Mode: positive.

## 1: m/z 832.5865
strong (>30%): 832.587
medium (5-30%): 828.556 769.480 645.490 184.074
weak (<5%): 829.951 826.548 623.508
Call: Peaks explained: 623.508 C41H67O4+, 184.074 C5H15NO4P+. Level 3: PC 40:7 | C48H82NO8P | [M+H]+. Sum composition; the individual chains are not resolved. Eluted at 6.0 min.

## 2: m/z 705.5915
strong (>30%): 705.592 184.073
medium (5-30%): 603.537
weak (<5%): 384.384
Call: Fragments: 384.384 C24H50NO2+, 184.073 C5H15NO4P+. SM 34:0;O2, C39H81N2O6P, [M+H]+; sphingomyelin by its class-specific fragments. Only the total of carbons and double bonds is known. Eluted at 6.1 min.

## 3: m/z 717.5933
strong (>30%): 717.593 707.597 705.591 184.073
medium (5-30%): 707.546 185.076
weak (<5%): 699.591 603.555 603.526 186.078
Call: sphingomyelin; SM 35:1;O2; C40H81N2O6P; [M+H]+. Eluted at 6.1 min.

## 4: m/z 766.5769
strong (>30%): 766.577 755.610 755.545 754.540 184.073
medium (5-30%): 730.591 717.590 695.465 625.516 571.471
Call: Peaks explained: 571.471 C37H63O4+, 184.073 C5H15NO4P+. [M+H]+ of PC O-36:5, C44H80NO7P (rule-based lipid annotation). Sum composition; the individual chains are not resolved. Eluted at 6.1 min.

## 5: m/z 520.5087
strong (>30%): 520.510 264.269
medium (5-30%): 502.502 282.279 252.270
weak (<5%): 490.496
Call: Peaks explained: 282.279 C18H36NO+, 264.269 C18H34N+, 252.270 C17H34N+. Composition C34H66NO2+; not identified further. Likely class: Sphingolipids. (p = 1.00). Eluted at 6.1 min.

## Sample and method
Source: Mus musculus
Run details: time: 10.4 months of age; treatment: western diet (maternal); material: plasma; method: QTOF positive mode
Data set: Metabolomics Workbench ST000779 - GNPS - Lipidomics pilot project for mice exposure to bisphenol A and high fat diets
Tags: Metabolomics Workbench, ST000779, MS analysis
